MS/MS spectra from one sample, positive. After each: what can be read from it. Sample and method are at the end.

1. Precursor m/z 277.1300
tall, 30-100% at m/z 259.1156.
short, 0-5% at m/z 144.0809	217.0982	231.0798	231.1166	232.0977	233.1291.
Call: Unassigned. Eluted at 2.3 min.

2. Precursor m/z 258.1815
tall, 30-100% at m/z 114.0916 [C6H12NO+]	241.1550 [C12H21N2O3+ (NH3 lost)].
medium, 5-30% at m/z 96.0810 [C6H10N+]	100.0759 [C5H10NO+]	111.0442 [C6H7O2+]	128.0708 [C6H10NO2+]	131.1182 [C6H15N2O+]	206.1182	224.1285.
short, 0-5% at m/z 97.0651.
Call: Ion C12H24N3O3+, likely [M+H]+ of C12H23N3O3; structure open. Eluted at 2.0 min.
Candidates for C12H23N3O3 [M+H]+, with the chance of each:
NC(=O)CCCCCNC(=O)CCCCC(N)=O (in silico) (0.18)
none of these (0.82)

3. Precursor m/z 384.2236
tall, 30-100% at m/z 87.0443 [C4H7O2+]	89.0599 [C4H9O2+]	99.0442 [C5H7O2+]	111.0442 [C6H7O2+]	133.0862 [C6H13O3+]	155.0705 [C8H11O3+]	367.1969 [C16H31O9+ (NH3 lost)].
medium, 5-30% at m/z 217.1078	349.1310	367.1429.
Call: Ion C16H34NO9+, likely [M+NH4]+ of C16H30O9; structure open. Eluted at 3.1 min.
Candidates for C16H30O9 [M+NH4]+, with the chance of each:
OCCOCCOCCOCCOCCOC1COC2C(O)COC12 (in silico) (0.17)
none of these (0.83)

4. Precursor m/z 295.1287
tall, 30-100% at m/z 277.1187 [C14H17N2O4+ (H2O lost)]	295.1296 [precursor].
medium, 5-30% at m/z 259.1111	277.1537.
short, 0-5% at m/z 99.0442 [C5H7O2+]	138.0919 [C8H12NO+]	232.0979 [C13H14NO3+ (CH5NO2 lost)]	233.1292 [C13H17N2O2+ (CH2O3 lost)]	277.0828	278.1031 [C14H16NO5+ (NH3 lost)].
Call: Ion formula C14H19N2O5+; adduct and structure open. Eluted at 2.1 min.

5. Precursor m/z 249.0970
tall, 30-100% at m/z 129.0184 [C5H5O4+]	185.0811 [C9H13O4+ (CH2O2 + H2O lost)].
medium, 5-30% at m/z 115.0755 [C6H11O2+].
short, 0-5% at m/z 97.0648	111.0079	139.0027	147.0291	157.0136	204.1017	231.1027.
Call: Ion C10H17O7+, likely [M+H]+ of C10H16O7; structure open. Likely class: Carboxylic acids and derivatives. Eluted at 4.4 min.
Candidates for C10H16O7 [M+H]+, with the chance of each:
2-(2-butoxy-2-oxoethyl)-2-hydroxybutanedioic acid, CCCCOC(=O)CC(O)(CC(=O)O)C(=O)O (0.46)
none of these (0.54)

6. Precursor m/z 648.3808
tall, 30-100% at m/z 87.0443 [C4H7O2+]	89.0599 [C4H9O2+]	99.0442 [C5H7O2+]	133.0860 [C6H13O3+].
medium, 5-30% at m/z 83.0493 [C5H7O+]	111.0442 [C6H7O2+]	125.0597 [C7H9O2+]	155.0704 [C8H11O3+]	177.1123 [C8H17O4+]	631.3552 [C28H55O15+ (NH3 lost)].
Call: Ion C28H58NO15+, likely [M+NH4]+ of C28H54O15; structure open. Eluted at 4.6 min.
Candidates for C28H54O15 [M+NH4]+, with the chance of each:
OCCOCCOCCOCCOCCOCCOC1COC2C(OCCOCCOCCOCCOCCO)COC12 (in silico) (0.14)
none of these (0.86)

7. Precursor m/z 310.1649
tall, 30-100% at m/z 100.0758 [C5H10NO+]	310.1650 [precursor].
medium, 5-30% at m/z 128.1072 [C7H14NO+]	138.0915 [C8H12NO+]	163.0757 [C10H11O2+]	292.1185.
short, 0-5% at m/z 120.0811 [C8H10N+]	121.0842	135.0809 [C9H11O+]	264.1225 [C14H18NO4+ (C2H6O lost)].
Call: Tentative composition C16H24NO5+. Eluted at 4.1 min.

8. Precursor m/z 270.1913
tall, 30-100% at m/z 89.0599 [C4H9O2+]	133.0862 [C6H13O3+]	253.1649 [C11H25O6+ (NH3 lost)].
medium, 5-30% at m/z 103.0755 [C5H11O2+]	147.1019 [C7H15O3+]	151.0968 [C6H15O4+]	177.1125 [C8H17O4+ (C3H11NO2 lost)].
short, 0-5% at m/z 87.0443 [C4H7O2+]	191.1282	235.1549.
Call: Ion C11H28NO6+, likely [M+NH4]+ of C11H24O6; structure open. Eluted at 3.0 min.
Candidates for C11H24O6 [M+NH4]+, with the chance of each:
CC(CO)OCCOCCOCCOCCO (in silico) (0.10)
CC(O)COCCOCCOCCOCCO (0.10)
2,5,8,11,14-Pentaoxahexadecan-16-ol, COCCOCCOCCOCCOCCO (0.07)
none of these (0.73)

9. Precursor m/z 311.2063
tall, 30-100% at m/z 81.0702 [C6H9+]	89.0599 [C4H9O2+]	99.0806 [C6H11O+]	133.0861 [C6H13O3+]	143.1070 [C8H15O2+]	311.2059 [precursor].
medium, 5-30% at m/z 87.0443 [C4H7O2+]	151.0968 [C6H15O4+]	187.1339	293.1487.
Call: Ion C14H31O7+, likely [M+H]+ of C14H30O7; structure open. Eluted at 4.1 min.

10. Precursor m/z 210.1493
tall, 30-100% at m/z 210.1490 [precursor].
medium, 5-30% at m/z 87.0443 [C4H7O2+].
short, 0-5% at m/z 85.0287 [C4H5O2+]	99.0440 [C5H7O2+]	143.0342	164.1434 [C11H18N+ (CH2O2 lost)]	182.0810	192.0636	192.1010	192.1386 [C12H18NO+ (H2O lost)].
Call: Ion formula C12H20NO2+; adduct and structure open. Eluted at 1.3 min.

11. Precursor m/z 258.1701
tall, 30-100% at m/z 84.0446 [C4H6NO+]	116.0708 [C5H10NO2+]	144.0657 [C6H10NO3+]	258.1709 [precursor].
medium, 5-30% at m/z 83.0858 [C6H11+]	158.0815 [C7H12NO3+]	159.0655 [C7H11O4+ (C6H13N lost)]	176.0920 [C7H14NO4+ (C6H10 lost)]	198.1492 [C11H20NO2+ (C2H4O2 lost)].
short, 0-5% at m/z 223.1457.
Call: Ion formula C13H24NO4+; adduct and structure open. Eluted at 3.9 min.

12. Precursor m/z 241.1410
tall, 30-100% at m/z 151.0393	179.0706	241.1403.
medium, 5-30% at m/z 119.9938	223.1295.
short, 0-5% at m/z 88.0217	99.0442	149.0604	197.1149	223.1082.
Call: Not annotated. Eluted at 2.2 min.

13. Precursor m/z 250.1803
tall, 30-100% at m/z 91.0543 [C7H7+]	250.1803 [precursor].
medium, 5-30% at m/z 158.1178 [C8H16NO2+ (C7H8 lost)].
short, 0-5% at m/z 87.0442	122.0965	157.0497	204.1377	215.0918	232.0966	232.1331.
Call: Ion C15H24NO2+, likely [M]+ of C15H24NO2; structure open. Eluted at 3.6 min.
Candidates, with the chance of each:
C[N+](C)(CCCCCC(=O)O)Cc1ccccc1 as [M]+ (in silico) (0.21)
8-(benzylamino)octanoic acid, O=C(O)CCCCCCCNCc1ccccc1 as [M+H]+ (0.03)
none of these (0.76)

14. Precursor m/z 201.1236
tall, 30-100% at m/z 85.0650 [C5H9O+]	89.0711 [C3H9N2O+].
medium, 5-30% at m/z 113.0599 [C6H9O2+ (C3H8N2O lost)]	183.1132 [C9H15N2O2+ (H2O lost)].
short, 0-5% at m/z 90.0552	201.1229 [precursor].
Call: Ion formula C9H17N2O3+; adduct and structure open. Eluted at 2.5 min.

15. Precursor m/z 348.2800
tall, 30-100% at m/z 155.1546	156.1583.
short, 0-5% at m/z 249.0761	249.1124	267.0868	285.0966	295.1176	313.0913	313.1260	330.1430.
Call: No annotation. Eluted at 2.8 min.

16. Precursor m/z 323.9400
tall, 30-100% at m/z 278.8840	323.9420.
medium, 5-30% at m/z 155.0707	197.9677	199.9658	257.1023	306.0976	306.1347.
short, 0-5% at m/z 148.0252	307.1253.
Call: Not annotated. Eluted at 3.8 min.

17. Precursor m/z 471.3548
tall, 30-100% at m/z 471.3549 [precursor].
medium, 5-30% at m/z 100.1122 [C6H14N+]	114.0915 [C6H12NO+]	209.1652 [C12H21N2O+]	210.1491 [C12H20NO2+]	227.1759 [C12H23N2O2+]	228.1599 [C12H22NO3+]	245.1861 [C12H25N2O3+]	358.2706 [C18H36N3O4+]	453.3443 [C24H45N4O4+ (H2O lost)].
Call: Ion C24H47N4O5+, likely [M+H]+ of C24H46N4O5; structure open. Eluted at 3.9 min.

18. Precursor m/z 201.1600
tall, 30-100% at m/z 128.1071 [C7H14NO+ (C3H7NO lost)]	156.1022 [C8H14NO2+ (C2H7N lost)].
medium, 5-30% at m/z 201.1598 [precursor].
short, 0-5% at m/z 81.0701	95.0858	99.0441	137.0964	139.1121	165.0913	183.1017.
Call: Ion C10H21N2O2+, likely [M+H]+ of C10H20N2O2; structure open. Eluted at 3.4 min.

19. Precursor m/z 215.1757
tall, 30-100% at m/z 114.0916 [C6H12NO+].
medium, 5-30% at m/z 131.1181 [C6H15N2O+ (C5H8O lost)]	142.1228 [C8H16NO+ (C3H7NO lost)]	170.1178 [C9H16NO2+ (C2H7N lost)]	215.1765 [precursor].
short, 0-5% at m/z 109.0650	137.0601	151.1119	169.0863	179.1072.
Call: Ion C11H23N2O2+, likely [M+H]+ of C11H22N2O2; structure open. Eluted at 4.1 min.

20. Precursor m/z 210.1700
tall, 30-100% at m/z 117.0911 [C6H13O2+ (C3H11NO2 lost)]	193.1436 [C9H21O4+ (NH3 lost)].
medium, 5-30% at m/z 100.0758	111.0443	117.0547	166.0499	175.1331 [C9H19O3+ (H2O + NH3 lost)]	178.0863	192.1014	192.1381.
Call: Ion C9H24NO4+, likely [M+NH4]+ of C9H20O4; structure open. Eluted at 3.4 min.

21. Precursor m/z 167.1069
tall, 30-100% at m/z 84.9599	107.0857 [C8H11+ (C2H4O2 lost)]	149.0964 [C10H13O+ (H2O lost)]	167.1069 [precursor].
medium, 5-30% at m/z 79.0545 [C6H7+ (C4H8O2 lost)]	81.0701 [C6H9+ (C4H6O2 lost)]	93.0700 [C7H9+ (C3H6O2 lost)]	102.9704	109.0650 [C7H9O+ (C3H6O lost)]	121.1013 [C9H13+ (CH2O2 lost)].
Call: Ion formula C10H15O2+; adduct and structure open. Eluted at 4.5 min.

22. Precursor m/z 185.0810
tall, 30-100% at m/z 129.0183 [C5H5O4+ (C4H8 lost)].
medium, 5-30% at m/z 84.9599	103.0867	107.0856 [C8H11+ (CH2O4 lost)]	121.1012	125.0599 [C7H9O2+ (C2H4O2 lost)]	167.1071.
short, 0-5% at m/z 97.0649 [C6H9O+ (C3H4O3 lost)]	111.0806 [C7H11O+ (C2H2O3 lost)]	125.0962.
Call: Ion formula C9H13O4+; adduct and structure open. Eluted at 4.4 min.

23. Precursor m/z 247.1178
tall, 30-100% at m/z 113.0234 [C5H5O3+]	171.0654 [C8H11O4+ (C3H8O2 lost)].
medium, 5-30% at m/z 85.0286 [C4H5O2+]	103.0391 [C4H7O3+]	229.1344.
short, 0-5% at m/z 87.0443 [C4H7O2+]	111.0440	139.0391	153.0912	161.0817.
Call: Ion formula C11H19O6+; adduct and structure open. Eluted at 3.5 min.

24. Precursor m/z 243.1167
tall, 30-100% at m/z 101.0170 [C3H5N2S+]	161.0383 [C5H9N2O2S+ (C6H10 lost)]	243.1169 [precursor].
medium, 5-30% at m/z 86.0603 [C4H8NO+]	165.0914 [C10H13O2+ (CH6N2S lost)]	179.1071 [C11H15O2+ (H4N2S lost)]	207.1013.
short, 0-5% at m/z 119.0856 [C9H11+]	165.0554	225.1111.
Call: Ion C11H19N2O2S+, likely [M+H]+ of C11H18N2O2S; structure open. Eluted at 4.2 min.

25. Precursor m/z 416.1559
tall, 30-100% at m/z 99.0442 [C5H7O2+]	117.0548 [C5H9O3+].
medium, 5-30% at m/z 89.0599 [C4H9O2+]	133.0861 [C6H13O3+]	195.1228 [C8H19O5+]	335.1125 [C17H19O7+ (CH7NO3 lost)]	363.1070 [C18H19O8+ (2 H2O + NH3 lost)]	363.1453	381.1179 [C18H21O9+ (H2O + NH3 lost)]	381.1565.
Call: Ion C18H26NO10+, likely [M+NH4]+ of C18H22O10; structure open. Eluted at 3.9 min.

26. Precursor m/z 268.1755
tall, 30-100% at m/z 87.0442 [C4H7O2+].
medium, 5-30% at m/z 131.0704 [C6H11O3+]	219.1231 [C10H19O5+ (CH7NO lost)]	236.1494 [C10H22NO5+ (CH4O lost)]	237.1336 [C10H21O6+ (CH5N lost)].
short, 0-5% at m/z 86.0602	89.0598.
Call: Ion formula C11H26NO6+; adduct and structure open. Eluted at 3.5 min.

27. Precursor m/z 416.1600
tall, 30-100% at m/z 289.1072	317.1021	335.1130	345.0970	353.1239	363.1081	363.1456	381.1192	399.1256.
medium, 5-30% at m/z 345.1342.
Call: Unassigned. Eluted at 3.1 min.

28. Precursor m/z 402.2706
tall, 30-100% at m/z 89.0599 [C4H9O2+]	133.0862 [C6H13O3+].
medium, 5-30% at m/z 87.0443 [C4H7O2+]	177.1126 [C8H17O4+]	303.1220	321.1327	349.1277	367.1010	367.1387	385.2441 [C17H37O9+ (NH3 lost)].
Call: Ion C17H40NO9+, likely [M+NH4]+ of C17H36O9; structure open. Eluted at 4.0 min.

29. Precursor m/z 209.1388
tall, 30-100% at m/z 89.0599 [C4H9O2+].
medium, 5-30% at m/z 103.0756 [C5H11O2+]	107.0705 [C4H11O3+]	133.0862 [C6H13O3+ (C3H8O2 lost)]	151.0967 [C6H15O4+ (C3H6O lost)].
short, 0-5% at m/z 87.0443 [C4H7O2+]	135.0804	163.0759	191.0868	191.1169.
Call: Ion C9H21O5+, likely [M+H]+ of C9H20O5; structure open. Eluted at 2.5 min.
Candidates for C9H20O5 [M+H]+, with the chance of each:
2-[2-[2-(2-hydroxyethoxy)ethoxy]ethoxy]propan-1-ol, CC(CO)OCCOCCOCCO (in silico) (0.16)
COCCOCCOCCOCCO (0.06)
none of these (0.78)

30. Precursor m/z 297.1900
tall, 30-100% at m/z 89.0599 [C4H9O2+]	103.0391 [C4H7O3+]	103.0755 [C5H11O2+]	133.0861 [C6H13O3+].
medium, 5-30% at m/z 87.0443 [C4H7O2+]	97.0650 [C6H9O+]	104.0425	147.1017 [C7H15O3+]	265.1409	280.1480.
Call: Ion C13H29O7+, likely [M+H]+ of C13H28O7; structure open. Eluted at 3.6 min.
Candidates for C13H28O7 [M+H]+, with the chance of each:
hexaethylene glycol monomethyl ether, COCCOCCOCCOCCOCCOCCO (0.46)
none of these (0.54)

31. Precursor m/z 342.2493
tall, 30-100% at m/z 89.0599 [C4H9O2+]	103.0755 [C5H11O2+]	133.0861 [C6H13O3+]	147.1018 [C7H15O3+]	325.2224 [C15H33O7+ (NH3 lost)].
medium, 5-30% at m/z 161.1176 [C8H17O3+]	191.1284	279.1230	307.1183	325.1287.
Call: Ion C15H36NO7+, likely [M+NH4]+ of C15H32O7; structure open. Eluted at 4.5 min.

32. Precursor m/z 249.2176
tall, 30-100% at m/z 192.1597 [C9H22NO3+ (C3H7N lost)]	249.2175 [precursor].
medium, 5-30% at m/z 116.1070 [C6H14NO+]	174.1492 [C9H20NO2+ (C3H9NO lost)].
short, 0-5% at m/z 83.0491	87.0442	98.0966 [C6H12N+]	134.1182	205.1341	232.1912 [C12H26NO3+ (NH3 lost)].
Call: Ion C12H29N2O3+, likely [M+H]+ of C12H28N2O3; structure open. Eluted at 1.0 min.
Candidates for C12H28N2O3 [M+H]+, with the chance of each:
3-[3-[3-(3-aminopropoxy)propoxy]propoxy]propan-1-amine, NCCCOCCCOCCCOCCCN (0.43)
1-[2-[2-(2-aminopropoxy)propoxy]propoxy]propan-2-amine, CC(N)COCC(C)OCC(C)OCC(C)N (0.10)
none of these (0.47)

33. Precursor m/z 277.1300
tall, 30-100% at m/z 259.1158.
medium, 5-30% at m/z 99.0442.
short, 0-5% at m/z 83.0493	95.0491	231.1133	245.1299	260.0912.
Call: No confident match or formula. Eluted at 2.6 min.

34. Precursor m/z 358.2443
tall, 30-100% at m/z 89.0599 [C4H9O2+]	133.0862 [C6H13O3+].
medium, 5-30% at m/z 87.0443 [C4H7O2+]	147.1018 [C7H15O3+]	177.1125 [C8H17O4+]	191.1281 [C9H19O4+]	237.1463	239.1493 [C10H23O6+]	341.2178 [C15H33O8+ (NH3 lost)].
short, 0-5% at m/z 323.1096.
Call: Ion C15H36NO8+, likely [M+NH4]+ of C15H32O8; structure open. Eluted at 3.7 min.
Candidates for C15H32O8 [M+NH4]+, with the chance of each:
COCCOCCOCCOCCOCCOCCOCCO (0.30)
OCCCOCCOCCOCCOCCOCCOCCO (0.19)
CC(O)COCCOCCOCCOCCOCCOCCO (0.17)
CC(CO)OCCOCCOCCOCCOCCOCCO (in silico) (0.03)
none of these (0.31)

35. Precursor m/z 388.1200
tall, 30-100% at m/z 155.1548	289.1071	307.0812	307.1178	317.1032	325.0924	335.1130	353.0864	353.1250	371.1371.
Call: No annotation. Eluted at 2.7 min.

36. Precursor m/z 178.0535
tall, 30-100% at m/z 90.0551 [C3H8NO2+ (C3H4OS lost)]	160.0429 [C6H10NO2S+ (H2O lost)].
medium, 5-30% at m/z 88.0217 [C3H6NS+ (C3H6O3 lost)].
short, 0-5% at m/z 90.0175	106.0321	119.0492	136.0757	160.0754	163.0989	178.0528 [precursor].
Call: Ion C6H12NO3S+, likely [M+H]+ of C6H11NO3S; structure open. Eluted at 3.8 min.
Candidates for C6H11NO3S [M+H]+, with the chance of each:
2-[methyl(3-sulfanylpropanoyl)amino]acetic acid, CN(CC(=O)O)C(=O)CCS (0.16)
N-(3-Mercaptopropanoyl)-Alanine, CC(NC(=O)CCS)C(=O)O (0.13)
3-(3-sulfanylpropanoylamino)propanoic acid, O=C(O)CCNC(=O)CCS (0.07)
none of these (0.64)

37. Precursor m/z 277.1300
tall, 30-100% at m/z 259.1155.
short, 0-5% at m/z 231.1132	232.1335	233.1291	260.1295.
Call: Not annotated. Eluted at 1.9 min.

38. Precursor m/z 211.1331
tall, 30-100% at m/z 95.0493 [C6H7O+]	99.0442 [C5H7O2+]	169.1225 [C10H17O2+ (C2H2O lost)].
medium, 5-30% at m/z 93.0700 [C7H9+]	95.0856 [C7H11+]	109.0650 [C7H9O+]	133.1013 [C10H13+ (C2H6O3 lost)]	135.0806 [C9H11O+ (C3H8O2 lost)]	151.1119 [C10H15O+ (C2H4O2 lost)]	153.0912 [C9H13O2+ (C3H6O lost)].
Call: Ion formula C12H19O3+; adduct and structure open. Eluted at 3.6 min.

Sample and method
Source given for the study: environmental samples
Acquired on: Q Exactive
Study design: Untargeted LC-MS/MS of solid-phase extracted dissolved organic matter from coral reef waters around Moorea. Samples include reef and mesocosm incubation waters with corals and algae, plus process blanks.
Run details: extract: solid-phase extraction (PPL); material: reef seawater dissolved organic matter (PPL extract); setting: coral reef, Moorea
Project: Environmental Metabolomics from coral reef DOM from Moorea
